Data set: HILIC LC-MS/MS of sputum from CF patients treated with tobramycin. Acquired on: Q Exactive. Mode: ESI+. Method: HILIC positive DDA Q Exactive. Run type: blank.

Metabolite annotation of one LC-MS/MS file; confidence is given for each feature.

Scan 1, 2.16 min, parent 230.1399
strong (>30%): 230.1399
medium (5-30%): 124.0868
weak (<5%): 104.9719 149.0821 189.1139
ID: Composition C12H16N5+; not identified further. (p = 0.91).
Peaks:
  230.1399 C12H16N5+ precursor
  189.1139 C10H13N4+ (C2H3N lost)
  149.0821 C7H9N4+ (C5H7N lost)
  124.0868 C6H10N3+ (C6H6N2 lost)

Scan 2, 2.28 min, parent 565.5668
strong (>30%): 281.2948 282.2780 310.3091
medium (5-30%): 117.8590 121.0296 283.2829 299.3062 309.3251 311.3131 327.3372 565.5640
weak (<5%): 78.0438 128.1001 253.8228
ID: C36H73N2O2+; most likely C36H72N2O2 as [M+H]+. No structure assigned. (p = 0.99).
Structure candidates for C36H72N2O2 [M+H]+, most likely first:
  N-[2-(hexadecanoylamino)ethyl]octadecanamide, CCCCCCCCCCCCCCCCCC(=O)NCCNC(=O)CCCCCCCCCCCCCCC (56%)
  not listed (44%)
Peaks:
  565.5640 C36H73N2O2+ precursor
  327.3372 C20H43N2O+
  309.3251 C20H41N2+
  299.3062 C18H39N2O+
  282.2780 C18H36NO+
  281.2948 C18H37N2+

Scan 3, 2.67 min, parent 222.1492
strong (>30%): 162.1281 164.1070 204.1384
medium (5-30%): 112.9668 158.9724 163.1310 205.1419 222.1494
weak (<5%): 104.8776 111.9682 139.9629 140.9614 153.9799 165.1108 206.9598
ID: Composition C13H20NO2+; not identified further. (p = 0.99).
Peaks:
  222.1494 C13H20NO2+ precursor
  204.1384 C13H18NO+ (H2O lost)
  164.1070 C10H14NO+ (C3H6O lost)
  162.1281 C11H16N+ (C2H4O2 lost)

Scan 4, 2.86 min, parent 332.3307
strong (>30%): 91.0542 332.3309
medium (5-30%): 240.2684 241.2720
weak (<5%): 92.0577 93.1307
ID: [M]+ of C23H42N: Benzyl-dimethyl-tetradecylammonium, CCCCCCCCCCCCCC[N+](C)(C)Cc1ccccc1, or an isomer much like it. Likely class: Benzene and substituted derivatives. (p = 0.96).
Structure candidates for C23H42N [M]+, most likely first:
  Benzyl-dimethyl-tetradecylammonium, CCCCCCCCCCCCCC[N+](C)(C)Cc1ccccc1 (96%)
  not listed (4%)
Peaks:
  332.3309 C23H42N+ precursor
  240.2684 C16H34N+ (C7H8 lost)
  91.0542 C7H7+

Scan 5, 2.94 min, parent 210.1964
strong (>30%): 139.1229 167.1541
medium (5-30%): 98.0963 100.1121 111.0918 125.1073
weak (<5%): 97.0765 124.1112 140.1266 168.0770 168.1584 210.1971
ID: Composition C12H24N3+; not identified further. (p = 0.93).
Peaks:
  210.1971 C12H24N3+ precursor
  167.1541 C10H19N2+ (C2H5N lost)
  139.1229 C8H15N2+ (C4H9N lost)
  125.1073 C7H13N2+ (C5H11N lost)
  111.0918 C6H11N2+ (C6H13N lost)
  100.1121 C6H14N+ (C6H10N2 lost)
  98.0963 C6H12N+ (C6H12N2 lost)

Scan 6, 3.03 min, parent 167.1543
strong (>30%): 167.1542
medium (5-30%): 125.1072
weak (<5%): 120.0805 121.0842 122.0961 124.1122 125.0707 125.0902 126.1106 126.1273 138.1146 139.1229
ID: Composition C10H19N2+; not identified further. (p = 0.98).
Peaks:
  167.1542 C10H19N2+ precursor
  139.1229 C8H15N2+ (C2H4 lost)
  126.1273 C8H16N+ (C2H3N lost)
  125.1072 C7H13N2+ (C3H6 lost)
  124.1122 C8H14N+ (C2H5N lost)
  122.0961 C8H12N+ (C2H7N lost)

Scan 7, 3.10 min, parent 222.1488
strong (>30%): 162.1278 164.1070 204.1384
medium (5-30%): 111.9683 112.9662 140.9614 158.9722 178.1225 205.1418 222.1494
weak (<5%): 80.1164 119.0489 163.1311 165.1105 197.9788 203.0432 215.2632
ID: Composition C13H20NO2+; not identified further. (p = 0.99).
Peaks:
  222.1494 C13H20NO2+ precursor
  204.1384 C13H18NO+ (H2O lost)
  178.1225 C11H16NO+ (C2H4O lost)
  164.1070 C10H14NO+ (C3H6O lost)
  162.1278 C11H16N+ (C2H4O2 lost)
  119.0489 C8H7O+ (C5H13NO lost)

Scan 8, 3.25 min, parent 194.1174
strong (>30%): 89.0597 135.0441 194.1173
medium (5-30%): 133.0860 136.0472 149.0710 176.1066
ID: Composition C11H16NO2+; not identified further. (p = 0.99).
Peaks:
  194.1173 C11H16NO2+ precursor
  176.1066 C11H14NO+ (H2O lost)
  135.0441 C8H7O2+ (C3H9N lost)

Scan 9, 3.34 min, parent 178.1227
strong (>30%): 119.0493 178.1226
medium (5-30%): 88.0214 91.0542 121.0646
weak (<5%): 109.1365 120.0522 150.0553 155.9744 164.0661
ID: Composition C11H16NO+; not identified further. (p = 0.99).
Structure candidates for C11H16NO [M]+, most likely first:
  [(E)-2-(4-hydroxyphenyl)ethenyl]-trimethylazanium, C[N+](C)(C)C=Cc1ccc(O)cc1 (10%)
  trimethyl(phenacyl)azanium, C[N+](C)(C)CC(=O)c1ccccc1 (4%)
  not listed (86%)
Peaks:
  178.1226 C11H16NO+ precursor
  121.0646 C8H9O+ (C3H7N lost)
  119.0493 C8H7O+ (C3H9N lost)
  91.0542 C7H7+ (C4H9NO lost)

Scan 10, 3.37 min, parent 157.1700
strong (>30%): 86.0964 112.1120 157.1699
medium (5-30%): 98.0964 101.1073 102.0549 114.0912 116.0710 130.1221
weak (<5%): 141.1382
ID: Composition C9H21N2+; not identified further. (p = 0.98).
Peaks:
  157.1699 C9H21N2+ precursor
  141.1382 C8H17N2+ (CH4 lost)
  112.1120 C7H14N+ (C2H7N lost)
  101.1073 C5H13N2+ (C4H8 lost)
  98.0964 C6H12N+ (C3H9N lost)
  86.0964 C5H12N+ (C4H9N lost)

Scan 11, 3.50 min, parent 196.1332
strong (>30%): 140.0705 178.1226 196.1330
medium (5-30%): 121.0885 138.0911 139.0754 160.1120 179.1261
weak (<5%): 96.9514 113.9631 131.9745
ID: Composition C11H18NO2+; not identified further. (p = 1.00).
Peaks:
  196.1330 C11H18NO2+ precursor
  178.1226 C11H16NO+ (H2O lost)
  160.1120 C11H14N+ (2 H2O lost)
  140.0705 C7H10NO2+ (C4H8 lost)
  139.0754 C8H11O2+ (C3H7N lost)
  138.0911 C8H12NO+ (C3H6O lost)
  121.0885 C8H11N+•

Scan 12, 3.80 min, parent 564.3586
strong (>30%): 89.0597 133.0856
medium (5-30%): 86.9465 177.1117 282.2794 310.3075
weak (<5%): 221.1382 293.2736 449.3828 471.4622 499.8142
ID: Best structure, with high confidence: dodecaethylene glycol, OCCOCCOCCOCCOCCOCCOCCOCCOCCOCCOCCOCCO (C24H50O13, [M+NH4]+). (p = 0.94).
Structure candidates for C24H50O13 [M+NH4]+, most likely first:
  dodecaethylene glycol, OCCOCCOCCOCCOCCOCCOCCOCCOCCOCCOCCOCCO (94%)
  not listed (6%)
Peaks:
  282.2794 C18H36NO+
  177.1117 C8H17O4+
  133.0856 C6H13O3+
  89.0597 C4H9O2+

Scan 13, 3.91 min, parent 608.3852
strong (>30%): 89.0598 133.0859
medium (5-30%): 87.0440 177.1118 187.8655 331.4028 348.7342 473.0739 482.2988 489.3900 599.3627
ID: Best structure, with high confidence: HO-PEG13-OH, OCCOCCOCCOCCOCCOCCOCCOCCOCCOCCOCCOCCOCCO (C26H54O14, [M+NH4]+). (p = 0.95).
Structure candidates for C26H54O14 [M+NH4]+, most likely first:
  HO-PEG13-OH, OCCOCCOCCOCCOCCOCCOCCOCCOCCOCCOCCOCCOCCO (95%)
  not listed (5%)
Peaks:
  177.1118 C8H17O4+
  133.0859 C6H13O3+
  89.0598 C4H9O2+
  87.0440 C4H7O2+

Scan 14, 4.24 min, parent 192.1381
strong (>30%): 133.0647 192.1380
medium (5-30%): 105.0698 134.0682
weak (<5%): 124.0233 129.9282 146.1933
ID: Composition C12H18NO+; not identified further. (p = 1.00).
Structure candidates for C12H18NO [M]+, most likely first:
  trimethyl-[2-(4-methylphenyl)-2-oxoethyl]azanium, Cc1ccc(C(=O)C[N+](C)(C)C)cc1 (22%)
  not listed (78%)
Peaks:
  192.1380 C12H18NO+ precursor
  133.0647 C9H9O+ (C3H9N lost)
  105.0698 C8H9+ (C4H9NO lost)

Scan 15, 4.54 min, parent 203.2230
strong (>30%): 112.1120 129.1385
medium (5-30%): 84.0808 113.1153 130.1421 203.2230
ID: [M+H]+ of C10H26N4: Spermine, NCCCNCCCCNCCCN, or an isomer much like it. (p = 0.93).
Structure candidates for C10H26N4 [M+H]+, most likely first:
  Spermine, NCCCNCCCCNCCCN (47%)
  not listed (53%)
Peaks:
  203.2230 C10H27N4+ precursor
  129.1385 C7H17N2+ (C3H10N2 lost)
  84.0808 C5H10N+ (C5H17N3 lost)

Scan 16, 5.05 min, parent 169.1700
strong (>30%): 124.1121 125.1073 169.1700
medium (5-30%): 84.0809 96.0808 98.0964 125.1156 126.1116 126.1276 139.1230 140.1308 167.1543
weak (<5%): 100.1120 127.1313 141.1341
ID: C10H21N2+; most likely C10H20N2 as [M+H]+. No structure assigned. (p = 0.90).
Peaks:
  169.1700 C10H21N2+ precursor
  139.1230 C8H15N2+ (C2H6 lost)
  126.1276 C8H16N+ (C2H5N lost)
  125.1073 C7H13N2+ (C3H8 lost)
  124.1121 C8H14N+ (C2H7N lost)
  98.0964 C6H12N+ (C4H9N lost)
  96.0808 C6H10N+ (C4H11N lost)
  84.0809 C5H10N+ (C5H11N lost)

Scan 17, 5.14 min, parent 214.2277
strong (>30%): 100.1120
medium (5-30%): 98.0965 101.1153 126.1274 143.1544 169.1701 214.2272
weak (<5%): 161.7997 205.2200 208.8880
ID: C12H28N3+; most likely C12H27N3 as [M+H]+. No structure assigned. (p = 0.98).
Peaks:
  214.2272 C12H28N3+ precursor
  169.1701 C10H21N2+ (C2H7N lost)
  143.1544 C8H19N2+ (C4H9N lost)
  126.1274 C8H16N+ (C4H12N2 lost)
  100.1120 C6H14N+ (C6H14N2 lost)
  98.0965 C6H12N+ (C6H16N2 lost)

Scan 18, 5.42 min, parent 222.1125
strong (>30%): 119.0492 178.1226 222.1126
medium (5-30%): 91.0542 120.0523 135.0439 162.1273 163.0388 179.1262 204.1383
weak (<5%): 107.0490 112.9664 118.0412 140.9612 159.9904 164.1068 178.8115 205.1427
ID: Composition C12H16NO3+; not identified further. (p = 1.00).
Peaks:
  222.1126 C12H16NO3+ precursor
  178.1226 C11H16NO+ (CO2 lost)
  163.0388 C9H7O3+ (C3H9N lost)
  135.0439 C8H7O2+ (C4H9NO lost)
  119.0492 C8H7O+ (C4H9NO2 lost)
  91.0542 C7H7+ (C5H9NO3 lost)

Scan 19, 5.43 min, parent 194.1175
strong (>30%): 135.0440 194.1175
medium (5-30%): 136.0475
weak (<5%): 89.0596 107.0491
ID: Composition C11H16NO2+; not identified further. (p = 0.99).
Peaks:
  194.1175 C11H16NO2+ precursor
  135.0440 C8H7O2+ (C3H9N lost)
  107.0491 C7H7O+ (C4H9NO lost)

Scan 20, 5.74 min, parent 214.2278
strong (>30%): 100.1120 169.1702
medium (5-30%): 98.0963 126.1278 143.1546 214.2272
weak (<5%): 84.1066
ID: C12H28N3+; most likely C12H27N3 as [M+H]+. No structure assigned. (p = 0.98).
Peaks:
  214.2272 C12H28N3+ precursor
  169.1702 C10H21N2+ (C2H7N lost)
  143.1546 C8H19N2+ (C4H9N lost)
  126.1278 C8H16N+ (C4H12N2 lost)
  100.1120 C6H14N+ (C6H14N2 lost)
  98.0963 C6H12N+ (C6H16N2 lost)

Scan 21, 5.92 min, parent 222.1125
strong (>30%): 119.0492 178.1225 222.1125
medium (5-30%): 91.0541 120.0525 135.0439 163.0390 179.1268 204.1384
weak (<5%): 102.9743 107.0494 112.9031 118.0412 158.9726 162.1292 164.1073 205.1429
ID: Composition C12H16NO3+; not identified further. (p = 1.00).
Peaks:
  222.1125 C12H16NO3+ precursor
  178.1225 C11H16NO+ (CO2 lost)
  164.1073 C10H14NO+ (C2H2O2 lost)
  163.0390 C9H7O3+ (C3H9N lost)
  135.0439 C8H7O2+ (C4H9NO lost)
  119.0492 C8H7O+ (C4H9NO2 lost)
  91.0541 C7H7+ (C5H9NO3 lost)

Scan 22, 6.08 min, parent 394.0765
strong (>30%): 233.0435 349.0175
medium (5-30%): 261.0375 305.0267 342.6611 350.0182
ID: No annotation.
